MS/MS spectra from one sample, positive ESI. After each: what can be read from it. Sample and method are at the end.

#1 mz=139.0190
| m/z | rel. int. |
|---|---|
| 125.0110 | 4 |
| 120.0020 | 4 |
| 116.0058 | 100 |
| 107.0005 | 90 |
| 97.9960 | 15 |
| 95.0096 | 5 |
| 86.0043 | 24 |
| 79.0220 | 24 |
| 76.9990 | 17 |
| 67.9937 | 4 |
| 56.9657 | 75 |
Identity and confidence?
Unknown. tR 277 s.

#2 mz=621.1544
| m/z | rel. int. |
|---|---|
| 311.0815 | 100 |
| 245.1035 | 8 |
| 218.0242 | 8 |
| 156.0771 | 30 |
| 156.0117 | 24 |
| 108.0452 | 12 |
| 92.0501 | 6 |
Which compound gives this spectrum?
Ion formula C24H29N8O8S2+; adduct and structure open. tR 402 s.
Peak assignments: m/z 92.0501 C6H6N+; m/z 108.0452 C6H6NO+; m/z 156.0117 C6H6NO2S+; m/z 156.0771 C6H10N3O2+

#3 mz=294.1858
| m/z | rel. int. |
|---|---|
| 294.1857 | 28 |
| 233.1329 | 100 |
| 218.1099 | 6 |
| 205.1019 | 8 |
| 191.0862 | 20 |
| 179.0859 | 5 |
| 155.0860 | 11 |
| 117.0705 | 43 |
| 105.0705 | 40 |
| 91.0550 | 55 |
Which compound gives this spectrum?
Ion formula C20H24NO+; adduct and structure open. tR 439 s.
Peak assignments: m/z 91.0550 C7H7+; m/z 105.0705 C8H9+; m/z 117.0705 C9H9+; m/z 155.0860 C12H11+; m/z 179.0859 C14H11+; m/z 191.0862 C15H11+; m/z 205.1019 C16H13+ loss of C4H11NO; m/z 233.1329 C18H17+ loss of C2H7NO; m/z 294.1857 C20H24NO+ (precursor)

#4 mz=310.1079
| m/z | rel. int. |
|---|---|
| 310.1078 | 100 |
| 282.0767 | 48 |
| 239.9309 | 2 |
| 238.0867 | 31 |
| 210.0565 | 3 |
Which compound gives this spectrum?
Ion formula C18H16NO4+; adduct and structure open. tR 235 s.
Peak assignments: m/z 210.0565 C13H8NO2+; m/z 238.0867 C15H12NO2+ loss of C3H4O2; m/z 282.0767 C16H12NO4+ loss of C2H4; m/z 310.1078 C18H16NO4+ (precursor)

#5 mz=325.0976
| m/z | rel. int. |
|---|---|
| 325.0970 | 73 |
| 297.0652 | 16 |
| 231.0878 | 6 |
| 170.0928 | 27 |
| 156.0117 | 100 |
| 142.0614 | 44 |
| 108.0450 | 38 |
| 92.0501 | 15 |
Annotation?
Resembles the [M+H]+ spectrum of sulfacytine (CCn1ccc(NS(=O)(=O)c2ccc(N)cc2)nc1=O, m/z 295.0859); the precursor differs by +CH2O. (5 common, 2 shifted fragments) Likely C13H16N4O4S, observed as [M+H]+. The formula is firmer than the structure. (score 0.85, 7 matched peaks). tR 456 s.
Peak assignments: m/z 92.0501 C6H6N+; m/z 108.0450 C6H6NO+; m/z 142.0614 C5H8N3O2+; m/z 156.0117 C6H6NO2S+; m/z 170.0928 C7H12N3O2+; m/z 325.0970 C13H17N4O4S+ (precursor)

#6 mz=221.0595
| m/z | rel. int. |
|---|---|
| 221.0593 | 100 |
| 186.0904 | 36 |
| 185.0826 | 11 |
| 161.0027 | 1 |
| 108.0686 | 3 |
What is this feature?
Ion C10H10ClN4+, likely [M+H]+ of C10H9ClN4; structure open. tR 39 s.
Candidates for C10H9ClN4 [M+H]+, with the chance of each: 4-N-(6-chloropyridazin-3-yl)benzene-1,4-diamine, Nc1ccc(Nc2ccc(Cl)nn2)cc1 (0.15); 4-N-(5-chloropyrimidin-2-yl)benzene-1,4-diamine, Nc1ccc(Nc2ncc(Cl)cn2)cc1 (0.04); Nc1ccc(Nc2nccc(Cl)n2)cc1 (in silico) (0.03); something else (0.78)
Peak assignments: m/z 185.0826 C10H9N4+ loss of HCl; m/z 186.0904 C10H10N4+•; m/z 221.0593 C10H10ClN4+ (precursor)

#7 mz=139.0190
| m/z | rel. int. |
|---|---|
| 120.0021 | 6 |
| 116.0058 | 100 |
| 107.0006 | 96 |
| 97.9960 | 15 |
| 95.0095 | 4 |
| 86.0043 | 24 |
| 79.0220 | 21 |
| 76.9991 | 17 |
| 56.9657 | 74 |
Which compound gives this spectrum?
Unassigned. tR 371 s.

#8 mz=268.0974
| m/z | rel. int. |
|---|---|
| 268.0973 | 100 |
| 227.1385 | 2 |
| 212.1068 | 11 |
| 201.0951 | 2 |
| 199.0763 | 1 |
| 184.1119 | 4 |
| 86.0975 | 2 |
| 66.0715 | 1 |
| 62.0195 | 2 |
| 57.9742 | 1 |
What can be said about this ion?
Ion formula C16H14NO3+; adduct and structure open. tR 284 s.
Candidates for C16H15NO4 [M+H-H2O]+, with the chance of each: Coumarin 343, O=C(O)c1cc2cc3c4c(c2oc1=O)CCCN4CCC3 (0.30); something else (0.70)
Peak assignments: m/z 184.1119 C13H14N+ loss of C3O3; m/z 199.0763 C13H11O2+ loss of C3H3NO; m/z 212.1068 C14H14NO+ loss of C2O2; m/z 268.0973 C16H14NO3+ (precursor)

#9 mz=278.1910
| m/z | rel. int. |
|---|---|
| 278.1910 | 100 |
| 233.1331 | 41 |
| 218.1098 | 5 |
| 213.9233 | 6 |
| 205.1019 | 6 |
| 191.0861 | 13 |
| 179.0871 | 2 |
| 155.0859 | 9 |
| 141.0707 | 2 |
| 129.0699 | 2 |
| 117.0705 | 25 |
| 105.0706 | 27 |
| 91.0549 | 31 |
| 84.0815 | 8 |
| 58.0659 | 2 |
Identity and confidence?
Ion formula C20H24N+; adduct and structure open. Likely class: Dibenzocycloheptenes. tR 511 s.
Peak assignments: m/z 58.0659 C3H8N+; m/z 84.0815 C5H10N+; m/z 91.0549 C7H7+; m/z 105.0706 C8H9+; m/z 117.0705 C9H9+; m/z 129.0699 C10H9+; m/z 141.0707 C11H9+; m/z 155.0859 C12H11+; m/z 179.0871 C14H11+ loss of C6H13N; m/z 191.0861 C15H11+ loss of C5H13N; m/z 205.1019 C16H13+ loss of C4H11N; m/z 218.1098 C17H14+•; m/z 233.1331 C18H17+ loss of C2H7N; m/z 278.1910 C20H24N+ (precursor)

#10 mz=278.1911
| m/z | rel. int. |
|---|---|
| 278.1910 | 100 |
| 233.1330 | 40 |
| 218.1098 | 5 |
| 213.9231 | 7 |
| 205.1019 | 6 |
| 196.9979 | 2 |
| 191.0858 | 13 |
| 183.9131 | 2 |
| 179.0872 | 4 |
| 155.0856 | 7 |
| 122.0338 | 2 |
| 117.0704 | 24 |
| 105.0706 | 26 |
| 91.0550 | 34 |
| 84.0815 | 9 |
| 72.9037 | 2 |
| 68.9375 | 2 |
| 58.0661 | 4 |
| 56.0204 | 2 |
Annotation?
Ion formula C20H24N+; adduct and structure open. tR 532 s.
Peak assignments: m/z 58.0661 C3H8N+; m/z 84.0815 C5H10N+; m/z 91.0550 C7H7+; m/z 105.0706 C8H9+; m/z 117.0704 C9H9+; m/z 155.0856 C12H11+; m/z 179.0872 C14H11+ loss of C6H13N; m/z 191.0858 C15H11+ loss of C5H13N; m/z 205.1019 C16H13+ loss of C4H11N; m/z 218.1098 C17H14+•; m/z 233.1330 C18H17+ loss of C2H7N; m/z 278.1910 C20H24N+ (precursor)

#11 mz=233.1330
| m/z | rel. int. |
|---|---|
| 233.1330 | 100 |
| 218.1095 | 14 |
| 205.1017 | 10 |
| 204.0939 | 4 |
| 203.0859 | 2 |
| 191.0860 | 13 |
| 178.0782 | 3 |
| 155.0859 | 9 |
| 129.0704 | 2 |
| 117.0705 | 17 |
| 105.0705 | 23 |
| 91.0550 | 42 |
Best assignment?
Ion formula C18H17+; adduct and structure open. tR 420 s.
Peak assignments: m/z 91.0550 C7H7+; m/z 105.0705 C8H9+; m/z 117.0705 C9H9+; m/z 129.0704 C10H9+; m/z 155.0859 C12H11+ loss of C6H6; m/z 191.0860 C15H11+ loss of C3H6; m/z 203.0859 C16H11+ loss of C2H6; m/z 205.1017 C16H13+ loss of C2H4; m/z 218.1095 C17H14+•; m/z 233.1330 C18H17+ (precursor)

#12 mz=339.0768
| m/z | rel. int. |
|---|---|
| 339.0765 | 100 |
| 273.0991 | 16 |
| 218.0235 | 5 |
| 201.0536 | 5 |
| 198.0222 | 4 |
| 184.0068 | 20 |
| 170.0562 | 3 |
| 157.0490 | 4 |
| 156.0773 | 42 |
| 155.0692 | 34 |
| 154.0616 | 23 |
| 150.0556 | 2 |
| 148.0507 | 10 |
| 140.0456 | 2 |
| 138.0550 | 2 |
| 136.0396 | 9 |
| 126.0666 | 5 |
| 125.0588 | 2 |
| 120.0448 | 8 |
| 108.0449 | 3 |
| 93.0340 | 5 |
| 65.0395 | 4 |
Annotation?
Ion C13H15N4O5S+, likely [M+H]+ of C13H14N4O5S; structure open. Likely class: Benzene and substituted derivatives. tR 392 s.
Candidates for C13H14N4O5S [M+H]+, with the chance of each: COc1cc(NS(=O)(=O)c2ccc(NC=O)cc2)nc(OC)n1 (0.49); COc1cc(OC)nc(NS(=O)(=O)c2ccc(NC=O)cc2)n1 (in silico) (0.06); something else (0.45)
Peak assignments: m/z 65.0395 C5H5+; m/z 93.0340 C6H5O+; m/z 108.0449 C6H6NO+; m/z 120.0448 C7H6NO+; m/z 126.0666 C5H8N3O+; m/z 136.0396 C7H6NO2+; m/z 138.0550 C7H8NO2+; m/z 140.0456 C5H6N3O2+; m/z 148.0507 C7H6N3O+; m/z 154.0616 C6H8N3O2+; m/z 155.0692 C6H9N3O2+•; m/z 156.0773 C6H10N3O2+; m/z 170.0562 C6H8N3O3+; m/z 184.0068 C7H6NO3S+; m/z 198.0222 C8H8NO3S+; m/z 201.0536 C10H7N3O2+•; m/z 218.0235 C6H8N3O4S+; m/z 273.0991 C13H13N4O3+ loss of H2O2S; m/z 339.0765 C13H15N4O5S+ (precursor)

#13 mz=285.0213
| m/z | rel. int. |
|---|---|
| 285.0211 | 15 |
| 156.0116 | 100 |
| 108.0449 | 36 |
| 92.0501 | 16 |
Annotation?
[M+H]+ of Sulfachloropyridazine (C10H9ClN4O2S); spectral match. Nc1ccc(S(=O)(=O)Nc2ccc(Cl)nn2)cc1. tR 302 s.
Peak assignments: m/z 92.0501 C6H6N+ (*c1ccc(N)cc1); m/z 108.0449 C6H6NO+; m/z 156.0116 C6H6NO2S+ (*S(=O)(=O)c1ccc(N)cc1); m/z 285.0211 C10H10ClN4O2S+ (precursor)

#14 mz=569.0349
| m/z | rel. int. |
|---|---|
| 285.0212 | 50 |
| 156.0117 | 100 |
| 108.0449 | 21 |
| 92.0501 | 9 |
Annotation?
Ion formula C20H19Cl2N8O4S2+; adduct and structure open. tR 310 s.
Candidates for C10H9ClN4O2S [2M+H]+, with the chance of each: Sulfachloropyridazine, Nc1ccc(S(=O)(=O)Nc2ccc(Cl)nn2)cc1 (0.30); Sulfaclozine, Nc1ccc(S(=O)(=O)Nc2cncc(Cl)n2)cc1 (0.12); something else (0.58)
Peak assignments: m/z 92.0501 C6H6N+; m/z 108.0449 C6H6NO+

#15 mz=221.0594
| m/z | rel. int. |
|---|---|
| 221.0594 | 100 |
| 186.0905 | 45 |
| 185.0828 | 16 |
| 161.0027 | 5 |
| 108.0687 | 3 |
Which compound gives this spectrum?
Ion C10H10ClN4+, likely [M+H]+ of C10H9ClN4; structure open. tR 80 s.
Candidates for C10H9ClN4 [M+H]+, with the chance of each: 4-N-(6-chloropyridazin-3-yl)benzene-1,4-diamine, Nc1ccc(Nc2ccc(Cl)nn2)cc1 (0.15); 4-N-(5-chloropyrimidin-2-yl)benzene-1,4-diamine, Nc1ccc(Nc2ncc(Cl)cn2)cc1 (0.04); Nc1ccc(Nc2nccc(Cl)n2)cc1 (in silico) (0.03); something else (0.78)
Peak assignments: m/z 161.0027 C9H4ClN+•; m/z 185.0828 C10H9N4+ loss of HCl; m/z 186.0905 C10H10N4+•; m/z 221.0594 C10H10ClN4+ (precursor)

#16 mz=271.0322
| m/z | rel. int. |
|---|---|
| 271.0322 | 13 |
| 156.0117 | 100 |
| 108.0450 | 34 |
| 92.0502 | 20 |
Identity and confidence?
C9H10N4O2S2, seen as [M+H]+. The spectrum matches sulfamethizole, Cc1nnc(NS(=O)(=O)c2ccc(N)cc2)s1 (MSI level 2). tR 266 s.
Peak assignments: m/z 92.0502 C6H6N+ (*c1ccc(N)cc1); m/z 108.0450 C6H6NO+; m/z 156.0117 C6H6NO2S+ (*S(=O)(=O)c1ccc(N)cc1); m/z 271.0322 C9H11N4O2S2+ (precursor)

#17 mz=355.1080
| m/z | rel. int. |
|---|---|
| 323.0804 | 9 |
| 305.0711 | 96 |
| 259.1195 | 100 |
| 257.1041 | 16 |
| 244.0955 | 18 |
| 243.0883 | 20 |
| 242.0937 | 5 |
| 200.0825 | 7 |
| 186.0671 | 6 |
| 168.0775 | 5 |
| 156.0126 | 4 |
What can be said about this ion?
Ion C14H19N4O5S+, likely [M+H]+ of C14H18N4O5S; structure open. tR 454 s.
Peak assignments: m/z 156.0126 C6H6NO2S+; m/z 168.0775 C7H10N3O2+; m/z 186.0671 C10H8N3O+; m/z 200.0825 C11H10N3O+; m/z 242.0937 C13H12N3O2+; m/z 243.0883 C12H11N4O2+; m/z 244.0955 C12H12N4O2+•; m/z 257.1041 C13H13N4O2+ loss of CH6O3S; m/z 259.1195 C13H15N4O2+ loss of CH4O3S; m/z 305.0711 C13H13N4O3S+ loss of CH6O2

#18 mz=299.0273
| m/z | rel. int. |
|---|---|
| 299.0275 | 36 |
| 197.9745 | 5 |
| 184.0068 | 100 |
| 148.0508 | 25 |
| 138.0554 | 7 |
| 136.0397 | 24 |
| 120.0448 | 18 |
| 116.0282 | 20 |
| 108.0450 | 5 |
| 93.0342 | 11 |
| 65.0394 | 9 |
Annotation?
Ion C10H11N4O3S2+, likely [M+H]+ of C10H10N4O3S2; structure open. tR 303 s.
Candidates for C10H10N4O3S2 [M+H]+, with the chance of each: Cc1nnc(NS(=O)(=O)c2ccc(NC=O)cc2)s1 (in silico) (0.22); something else (0.78)
Peak assignments: m/z 65.0394 C5H5+; m/z 93.0342 C6H5O+; m/z 108.0450 C6H6NO+; m/z 116.0282 C3H6N3S+; m/z 120.0448 C7H6NO+; m/z 136.0397 C7H6NO2+; m/z 138.0554 C7H8NO2+; m/z 148.0508 C7H6N3O+; m/z 184.0068 C7H6NO3S+; m/z 299.0275 C10H11N4O3S2+ (precursor)

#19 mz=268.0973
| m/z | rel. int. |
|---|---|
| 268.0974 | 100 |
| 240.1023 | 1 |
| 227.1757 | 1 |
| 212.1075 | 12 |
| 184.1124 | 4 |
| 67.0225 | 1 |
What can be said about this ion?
Ion formula C16H14NO3+; adduct and structure open. tR 561 s.
Candidates, with the chance of each: Coumarin 343, O=C(O)c1cc2cc3c4c(c2oc1=O)CCCN4CCC3 as [M+H-H2O]+ (0.30); Cc1cc(=O)oc2c1c(=O)n1c3c(cccc23)CCC1 as [M+H]+ (0.04); something else (0.66)
Peak assignments: m/z 184.1124 C13H14N+ loss of C3O3; m/z 212.1075 C14H14NO+ loss of C2O2; m/z 240.1023 C15H14NO2+ loss of CO; m/z 268.0974 C16H14NO3+ (precursor)

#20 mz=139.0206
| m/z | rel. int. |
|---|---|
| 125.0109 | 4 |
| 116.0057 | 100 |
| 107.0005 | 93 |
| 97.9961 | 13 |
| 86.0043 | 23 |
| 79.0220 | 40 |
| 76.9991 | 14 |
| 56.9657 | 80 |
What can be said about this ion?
No confident match or formula. tR 195 s.

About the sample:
Mass spectrometer: Q Exactive
Study design: Anaerobic human gut bacteria were cultured in a medium, with and without a chemical mixture, to study biotransformation by non-targeted LC-MS/MS metabolomics. Cultures were sampled over 0 to 24 h and compared with medium-only controls.
Preparation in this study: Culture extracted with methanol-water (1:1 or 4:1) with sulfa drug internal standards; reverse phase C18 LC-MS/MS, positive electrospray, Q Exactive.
Run type: pooled QC
Method: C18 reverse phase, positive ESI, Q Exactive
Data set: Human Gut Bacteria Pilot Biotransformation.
Tags: biotransformation, hamburger
